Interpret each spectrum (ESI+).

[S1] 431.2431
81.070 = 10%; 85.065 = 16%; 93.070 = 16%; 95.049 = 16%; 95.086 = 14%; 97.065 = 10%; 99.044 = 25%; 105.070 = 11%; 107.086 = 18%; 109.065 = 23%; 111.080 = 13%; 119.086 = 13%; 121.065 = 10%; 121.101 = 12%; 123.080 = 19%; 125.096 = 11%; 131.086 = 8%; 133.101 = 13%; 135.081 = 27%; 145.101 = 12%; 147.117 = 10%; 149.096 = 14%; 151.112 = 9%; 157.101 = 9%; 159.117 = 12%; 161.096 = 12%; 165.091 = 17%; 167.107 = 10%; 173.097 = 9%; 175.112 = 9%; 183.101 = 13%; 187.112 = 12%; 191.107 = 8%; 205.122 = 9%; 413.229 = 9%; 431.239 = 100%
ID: Not annotated. Observed at 9.9 min.

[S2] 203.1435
79.054 = 6% C6H7+; 81.070 = 19% C6H9+; 83.049 = 13% C5H7O+; 91.054 = 1% C7H7+; 93.070 = 2% C7H9+; 95.086 = 2% C7H11+; 97.065 = 1% C6H9O+; 105.070 = 5% C8H9+; 107.086 = 3% C8H11+; 109.065 = 1% C7H9O+; 109.101 = 2% C8H13+; 117.070 = 1%; 119.086 = 6% C9H11+; 121.065 = 1% C8H9O+; 121.101 = 9%; 131.086 = 1% C10H11+; 133.101 = 5%; 135.080 = 2%; 142.077 = 1%; 143.085 = 2% C11H11+; 145.101 = 6%; 147.081 = 8% C10H11O+; 147.117 = 4% C11H15+; 149.096 = 2%; 157.101 = 3% C12H13+; 159.080 = 1%; 159.117 = 1% C12H15+; 161.096 = 15% C11H13O+; 161.133 = 3% C12H17+; 170.109 = 3% C13H14+•; 174.104 = 1%; 175.112 = 3% C12H15O+; 175.148 = 1% C13H19+; 185.133 = 5% C14H17+; 188.120 = 1%; 203.143 = 100% precursor
ID: Composition C14H19O+; not identified further. Confidence 1.00. Observed at 9.9 min.

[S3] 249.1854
81.070 = 6% C6H9+; 85.065 = 7% C5H9O+; 93.070 = 5% C7H9+; 95.085 = 10% C7H11+; 107.085 = 14% C8H11+; 109.065 = 5% C7H9O+; 109.101 = 6% C8H13+; 119.085 = 5% C9H11+; 121.065 = 31% C8H9O+; 121.101 = 9%; 123.117 = 3% C9H15+; 125.096 = 27%; 133.101 = 15%; 135.080 = 9%; 135.117 = 4% C10H15+; 145.101 = 4%; 147.117 = 15% C11H15+; 149.132 = 4% C11H17+; 157.101 = 4%; 161.132 = 10% C12H17+; 163.148 = 19% C12H19+; 165.127 = 9% C11H17O+; 167.106 = 4% C10H15O2+; 171.117 = 9% C13H15+; 173.096 = 5%; 173.132 = 14% C13H17+; 177.164 = 10% C13H21+; 189.127 = 4% C13H17O+; 189.163 = 13% C14H21+; 203.179 = 17% C15H23+; 207.174 = 10% C14H23O+; 213.164 = 43% C16H21+; 221.190 = 9% C15H25O+; 231.140 = 3%; 231.174 = 24% C16H23O+; 249.185 = 100% precursor
ID: Composition C16H25O2+; not identified further. Confidence 1.00. Observed at 9.9 min.

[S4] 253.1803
95.049 = 4%; 95.086 = 2%; 97.029 = 8% C5H5O2+; 99.044 = 3%; 107.086 = 2%; 109.101 = 2%; 113.060 = 2%; 123.044 = 7% C7H7O2+; 137.096 = 3%; 141.055 = 45% C7H9O3+; 151.112 = 4%; 179.107 = 17% C11H15O2+; 197.117 = 100% C11H17O3+; 253.180 = 17% precursor
ID: Likely formula C15H24O3 ([M+H]+, ion C15H25O3+). Confidence 0.93. Observed at 10.0 min.
Chance of each structure for C15H24O3 [M+H]+: 5,7-ditert-butyl-8-oxabicyclo[3.2.1]octane-3,6-dione, CC(C)(C)C1C(=O)C2(C(C)(C)C)CC(=O)CC1O2: 9%; CC(C)(C)CC(=O)C=CC=CC(=O)OC(C)(C)C (in silico): 4%; something else: 87%

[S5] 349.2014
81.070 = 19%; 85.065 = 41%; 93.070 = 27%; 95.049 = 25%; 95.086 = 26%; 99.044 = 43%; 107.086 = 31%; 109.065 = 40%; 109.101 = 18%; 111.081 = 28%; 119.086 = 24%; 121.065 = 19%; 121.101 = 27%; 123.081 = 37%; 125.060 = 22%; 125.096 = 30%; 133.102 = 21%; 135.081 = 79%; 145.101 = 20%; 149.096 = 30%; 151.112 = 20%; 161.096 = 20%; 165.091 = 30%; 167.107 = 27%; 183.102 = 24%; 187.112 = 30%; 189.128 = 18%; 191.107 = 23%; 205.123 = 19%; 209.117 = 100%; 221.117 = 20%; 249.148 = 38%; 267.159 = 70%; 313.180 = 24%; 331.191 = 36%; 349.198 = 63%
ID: Unassigned. Observed at 10.0 min.

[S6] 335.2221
81.070 = 28% C6H9+; 85.065 = 39% C5H9O+; 93.070 = 44% C7H9+; 95.049 = 26% C6H7O+; 95.086 = 48% C7H11+; 99.044 = 42% C5H7O2+; 105.070 = 32% C8H9+; 107.086 = 50% C8H11+; 109.065 = 52% C7H9O+; 109.101 = 25% C8H13+; 111.080 = 33% C7H11O+; 119.086 = 40% C9H11+; 121.065 = 25% C8H9O+; 121.101 = 32%; 123.080 = 52%; 125.060 = 23% C7H9O2+; 125.096 = 57%; 133.101 = 40%; 135.081 = 40%; 137.096 = 25% C9H13O+; 145.101 = 35%; 147.117 = 29% C11H15+; 149.096 = 36%; 151.112 = 48% C10H15O+; 153.091 = 26% C9H13O2+; 159.117 = 36% C12H15+; 167.107 = 32% C10H15O2+; 171.116 = 24% C13H15+; 173.133 = 27% C13H17+; 175.112 = 24% C12H15O+; 179.107 = 24% C11H15O2+; 187.112 = 31% C13H15O+; 189.128 = 30% C13H17O+; 299.200 = 31% C20H27O2+; 317.211 = 43% C20H29O3+; 335.220 = 100% precursor
ID: Composition C20H31O4+; not identified further. Confidence 1.00. Observed at 10.0 min.

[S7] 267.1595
81.070 = 8% C6H9+; 93.070 = 12% C7H9+; 95.049 = 8% C6H7O+; 95.086 = 14% C7H11+; 97.065 = 8% C6H9O+; 99.044 = 24% C5H7O2+; 101.060 = 9% C5H9O2+; 105.070 = 8% C8H9+; 107.086 = 15% C8H11+; 109.065 = 12% C7H9O+; 109.101 = 8% C8H13+; 111.081 = 10% C7H11O+; 119.086 = 9% C9H11+; 121.101 = 16%; 123.081 = 20%; 125.060 = 13% C7H9O2+; 125.096 = 12%; 135.081 = 8%; 139.075 = 9% C8H11O2+; 145.101 = 10%; 147.117 = 7% C11H15+; 149.096 = 19%; 163.112 = 9% C11H15O+; 167.107 = 25% C10H15O2+; 171.117 = 11% C13H15+; 173.096 = 10% C12H13O+; 189.128 = 17% C13H17O+; 191.107 = 23% C12H15O2+; 207.138 = 13% C13H19O2+; 209.117 = 100% C12H17O3+; 211.076 = 9%; 213.128 = 7% C15H17O+; 231.138 = 20% C15H19O2+; 249.149 = 41% C15H21O3+; 249.185 = 8%; 267.160 = 27% precursor
ID: Composition C15H23O4+; not identified further. Confidence 1.00. Observed at 10.0 min.

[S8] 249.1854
81.070 = 15% C6H9+; 85.065 = 25% C5H9O+; 93.070 = 14% C7H9+; 95.049 = 11% C6H7O+; 95.086 = 16% C7H11+; 105.070 = 11% C8H9+; 107.086 = 24% C8H11+; 109.065 = 26% C7H9O+; 113.060 = 14% C6H9O2+; 119.086 = 14% C9H11+; 121.065 = 31% C8H9O+; 121.101 = 15%; 123.081 = 16%; 125.096 = 21%; 131.086 = 12% C10H11+; 133.101 = 21%; 135.081 = 47%; 145.101 = 20%; 147.117 = 26% C11H15+; 149.096 = 15%; 161.133 = 14% C12H17+; 163.148 = 18% C12H19+; 167.107 = 10% C10H15O2+; 171.117 = 17% C13H15+; 173.096 = 17%; 173.132 = 10% C13H17+; 189.128 = 26% C13H17O+; 189.164 = 24% C14H21+; 191.107 = 20% C12H15O2+; 203.179 = 18% C15H23+; 213.128 = 12%; 213.164 = 18% C16H21+; 221.190 = 10% C15H25O+; 231.138 = 27%; 231.174 = 18% C16H23O+; 249.185 = 100% precursor
ID: Composition C16H25O2+; not identified further. Confidence 1.00. Observed at 10.0 min.

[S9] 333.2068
81.070 = 29% C6H9+; 85.065 = 37% C5H9O+; 93.070 = 39% C7H9+; 95.049 = 31% C6H7O+; 95.086 = 33% C7H11+; 97.065 = 27% C6H9O+; 99.044 = 40% C5H7O2+; 105.070 = 33% C8H9+; 107.086 = 43% C8H11+; 109.065 = 69% C7H9O+; 111.081 = 31% C7H11O+; 119.086 = 37% C9H11+; 121.065 = 34% C8H9O+; 121.101 = 25%; 123.080 = 42%; 125.096 = 25%; 127.075 = 42%; 131.086 = 23% C10H11+; 133.101 = 38%; 135.081 = 77%; 139.075 = 22% C8H11O2+; 145.101 = 40%; 147.117 = 25% C11H15+; 149.096 = 37%; 157.101 = 25% C12H13+; 159.117 = 34% C12H15+; 161.096 = 25% C11H13O+; 165.091 = 27%; 171.117 = 21% C13H15+; 175.112 = 26% C12H15O+; 187.112 = 29% C13H15O+; 191.107 = 22% C12H15O2+; 205.123 = 25% C13H17O2+; 297.184 = 31% C20H25O2+; 315.196 = 45% C20H27O3+; 333.205 = 100% precursor
ID: Composition C20H29O4+; not identified further. Confidence 1.00. Observed at 10.0 min.

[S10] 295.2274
81.070 = 20% C6H9+; 83.086 = 14% C6H11+; 85.029 = 19% C4H5O2+; 85.065 = 20% C5H9O+; 93.070 = 18% C7H9+; 95.049 = 12% C6H7O+; 95.086 = 36% C7H11+; 99.044 = 15% C5H7O2+; 99.080 = 14% C6H11O+; 105.070 = 11% C8H9+; 107.086 = 31% C8H11+; 109.065 = 24% C7H9O+; 109.101 = 36% C8H13+; 111.081 = 16% C7H11O+; 119.086 = 18% C9H11+; 121.101 = 29%; 123.081 = 24%; 123.117 = 20% C9H15+; 125.096 = 18%; 133.101 = 22%; 135.080 = 13%; 135.117 = 20% C10H15+; 137.060 = 14% C8H9O2+; 137.096 = 21% C9H13O+; 147.117 = 12% C11H15+; 149.133 = 21% C11H17+; 151.112 = 14% C10H15O+; 153.091 = 11% C9H13O2+; 159.117 = 15% C12H15+; 161.133 = 20% C12H17+; 167.107 = 11% C10H15O2+; 191.180 = 28% C14H23+; 193.122 = 14% C12H17O2+; 277.180 = 25%; 277.216 = 20% C18H29O2+; 295.227 = 100% precursor
ID: Composition C18H31O3+; not identified further. Confidence 1.00. Observed at 10.0 min.

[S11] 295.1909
81.070 = 57% C6H9+; 83.086 = 38% C6H11+; 85.029 = 49% C4H5O2+; 85.065 = 59% C5H9O+; 93.070 = 58% C7H9+; 95.049 = 35% C6H7O+; 95.086 = 100% C7H11+; 99.044 = 42% C5H7O2+; 99.081 = 40% C6H11O+; 107.086 = 77% C8H11+; 109.065 = 72% C7H9O+; 109.101 = 95% C8H13+; 111.081 = 45% C7H11O+; 119.086 = 48% C9H11+; 121.101 = 89%; 123.081 = 71%; 123.117 = 63% C9H15+; 125.096 = 61%; 127.076 = 33%; 133.101 = 62%; 135.081 = 36%; 135.117 = 61% C10H15+; 137.060 = 58% C8H9O2+; 137.096 = 64% C9H13O+; 147.117 = 44% C11H15+; 149.133 = 67% C11H17+; 151.112 = 48% C10H15O+; 153.091 = 36% C9H13O2+; 159.117 = 54% C12H15+; 161.133 = 54% C12H17+; 167.107 = 38% C10H15O2+; 191.180 = 75% C14H23+; 193.123 = 34% C12H17O2+; 277.180 = 74% C17H25O3+; 277.216 = 59%; 295.191 = 33% precursor
ID: Composition C17H27O4+; not identified further. Confidence 0.99. Observed at 10.0 min.

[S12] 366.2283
99.044 = 4% C5H7O2+; 101.060 = 3%; 107.086 = 4% C8H11+; 109.065 = 3%; 111.080 = 4%; 121.101 = 3%; 123.081 = 4%; 125.060 = 3%; 125.096 = 4%; 135.081 = 29%; 139.075 = 4% C8H11O2+; 139.112 = 3%; 141.091 = 2%; 149.096 = 4%; 163.112 = 2%; 165.091 = 3%; 167.107 = 8% C10H15O2+; 183.102 = 5% C10H15O3+; 187.112 = 9% C13H15O+; 189.128 = 4%; 191.107 = 5% C12H15O2+; 197.117 = 3%; 207.138 = 4%; 209.117 = 46% C12H17O3+; 213.128 = 2%; 231.138 = 6% C15H19O2+; 249.149 = 26% C15H21O3+; 267.159 = 100% C15H23O4+; 313.180 = 2%; 331.191 = 5% C20H27O4+
ID: Composition C20H32NO5+; not identified further. Confidence 1.00. Observed at 10.0 min.

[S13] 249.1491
81.070 = 5% C6H9+; 83.049 = 6% C5H7O+; 85.065 = 18% C5H9O+; 91.054 = 6% C7H7+; 93.070 = 9% C7H9+; 95.049 = 8% C6H7O+; 95.086 = 4%; 99.044 = 3%; 99.080 = 3%; 101.060 = 9% C5H9O2+; 105.070 = 4%; 107.086 = 10% C8H11+; 109.065 = 17% C7H9O+; 113.060 = 4% C6H9O2+; 119.086 = 3%; 121.065 = 100% C8H9O+; 121.101 = 4%; 123.080 = 5%; 125.096 = 90%; 131.086 = 7% C10H11+; 133.101 = 4%; 135.080 = 35%; 141.091 = 5% C8H13O2+; 145.101 = 5%; 147.117 = 4% C11H15+; 149.096 = 9%; 167.107 = 15% C10H15O2+; 171.117 = 5% C13H15+; 173.096 = 16% C12H13O+; 187.112 = 6% C13H15O+; 189.128 = 11% C13H17O+; 191.107 = 5% C12H15O2+; 205.123 = 4%; 213.128 = 9% C15H17O+; 231.138 = 15% C15H19O2+; 249.148 = 16% precursor
ID: Composition C15H21O3+; not identified further. Confidence 1.00. Observed at 10.0 min.

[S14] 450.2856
83.049 = 21% C5H7O+; 85.065 = 15% C5H9O+; 93.070 = 23% C7H9+; 95.049 = 16% C6H7O+; 95.086 = 16% C7H11+; 99.044 = 41% C5H7O2+; 101.060 = 16% C5H9O2+; 107.086 = 28% C8H11+; 109.065 = 71% C7H9O+; 111.081 = 15% C7H11O+; 119.086 = 16% C9H11+; 121.101 = 15%; 123.081 = 23%; 125.096 = 17%; 127.075 = 100%; 135.081 = 94%; 145.101 = 17%; 147.081 = 20% C10H11O+; 149.096 = 20%; 153.091 = 25% C9H13O2+; 159.081 = 19% C11H11O+; 165.091 = 55%; 167.107 = 17% C10H15O2+; 173.096 = 40% C12H13O+; 183.102 = 88% C10H15O3+; 187.112 = 15% C13H15O+; 189.128 = 15% C13H17O+; 191.107 = 20% C12H15O2+; 199.112 = 30% C14H15O+; 205.123 = 15% C13H17O2+; 217.123 = 26% C14H17O2+; 315.196 = 23% C20H27O3+; 333.206 = 37% C20H29O4+; 351.217 = 51% C20H31O5+; 397.238 = 52% C25H33O4+; 415.249 = 28% C25H35O5+
ID: Composition C25H40NO6+; not identified further. Confidence 0.98. Observed at 10.0 min.

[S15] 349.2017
85.065 = 16% C5H9O+; 93.070 = 17% C7H9+; 95.049 = 12% C6H7O+; 95.086 = 15% C7H11+; 99.044 = 23% C5H7O2+; 101.060 = 12% C5H9O2+; 105.070 = 12% C8H9+; 107.086 = 27% C8H11+; 109.065 = 25% C7H9O+; 109.101 = 10% C8H13+; 111.080 = 19% C7H11O+; 119.086 = 16% C9H11+; 121.101 = 20%; 123.081 = 25%; 125.060 = 15% C7H9O2+; 125.096 = 15%; 133.101 = 11%; 135.081 = 72%; 139.075 = 15% C8H11O2+; 139.112 = 10% C9H15O+; 145.101 = 14%; 149.096 = 21%; 163.112 = 12% C11H15O+; 165.091 = 17%; 167.107 = 26% C10H15O2+; 183.102 = 19% C10H15O3+; 187.112 = 25% C13H15O+; 189.127 = 11% C13H17O+; 191.107 = 16% C12H15O2+; 209.117 = 100% C12H17O3+; 231.138 = 13% C15H19O2+; 249.149 = 32% C15H21O3+; 267.159 = 73% C15H23O4+; 313.180 = 12% C20H25O3+; 331.190 = 16% C20H27O4+; 349.198 = 30% precursor
ID: Composition C20H29O5+; not identified further. Confidence 0.99. Observed at 10.0 min.

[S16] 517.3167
81.070 = 16% C6H9+; 85.065 = 21% C5H9O+; 93.070 = 28% C7H9+; 95.049 = 26% C6H7O+; 95.086 = 23% C7H11+; 97.065 = 16% C6H9O+; 99.044 = 45% C5H7O2+; 105.070 = 21% C8H9+; 107.086 = 28% C8H11+; 109.065 = 48% C7H9O+; 109.102 = 15% C8H13+; 111.081 = 24% C7H11O+; 119.086 = 23% C9H11+; 121.065 = 16% C8H9O+; 121.101 = 18%; 123.081 = 23%; 125.060 = 15% C7H9O2+; 125.096 = 21%; 127.075 = 19%; 131.086 = 16% C10H11+; 133.101 = 27%; 135.080 = 34%; 137.096 = 17% C9H13O+; 145.101 = 21%; 149.096 = 25%; 151.112 = 18% C10H15O+; 153.091 = 17% C9H13O2+; 159.117 = 19% C12H15+; 161.096 = 19% C11H13O+; 163.112 = 16% C11H15O+; 165.091 = 26%; 167.107 = 20% C10H15O2+; 183.102 = 25% C10H15O3+; 187.112 = 15% C13H15O+; 205.122 = 15% C13H17O2+; 517.314 = 100% precursor
ID: Formula only (level 4): ion C30H45O7+; adduct uncertain. Observed at 10.1 min.

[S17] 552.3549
85.065 = 44% C5H9O+; 93.070 = 49% C7H9+; 95.049 = 48% C6H7O+; 95.086 = 46% C7H11+; 97.065 = 33% C6H9O+; 99.044 = 100% C5H7O2+; 105.070 = 43% C8H9+; 107.086 = 55% C8H11+; 109.065 = 79% C7H9O+; 111.081 = 52% C7H11O+; 119.086 = 47% C9H11+; 121.065 = 35% C8H9O+; 121.101 = 37%; 123.081 = 63%; 125.096 = 54%; 127.076 = 47%; 133.101 = 49%; 135.080 = 68%; 137.096 = 37% C9H13O+; 139.076 = 34% C8H11O2+; 145.101 = 49%; 147.117 = 38% C11H15+; 149.096 = 52%; 151.112 = 41% C10H15O+; 153.091 = 42% C9H13O2+; 159.117 = 37% C12H15+; 163.112 = 36% C11H15O+; 165.091 = 82%; 167.107 = 48% C10H15O2+; 171.117 = 32% C13H15+; 175.112 = 36% C12H15O+; 183.102 = 79% C10H15O3+; 205.122 = 45% C13H17O2+; 209.117 = 36% C12H17O3+; 223.133 = 35% C13H19O3+; 249.149 = 32% C15H21O3+
ID: Likely formula C30H46O8 ([M+NH4]+, ion C30H50NO8+). Confidence 0.99. Observed at 10.1 min.

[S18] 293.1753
93.070 = 2%; 95.086 = 3%; 107.086 = 3%; 109.065 = 2%; 109.101 = 3%; 111.044 = 11% C6H7O2+; 111.080 = 4%; 121.101 = 3%; 123.081 = 2%; 125.060 = 3%; 135.044 = 3%; 135.081 = 2%; 139.039 = 2%; 149.096 = 3%; 149.133 = 3%; 153.055 = 15% C8H9O3+; 163.039 = 5% C9H7O3+; 163.112 = 3%; 181.050 = 38% C9H9O4+; 181.122 = 3%; 191.107 = 10% C12H15O2+; 195.102 = 6% C11H15O3+; 209.117 = 54% C12H17O3+; 219.102 = 9% C13H15O3+; 237.112 = 100% C13H17O4+; 275.201 = 3%; 293.175 = 5% precursor
ID: Likely formula C17H24O4 ([M+H]+, ion C17H25O4+). Confidence 0.83. Observed at 10.1 min.

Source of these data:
Mass spectrometer: Q Exactive
Sample metadata: run type: blank
Study: DOM - Patagonia Fjord
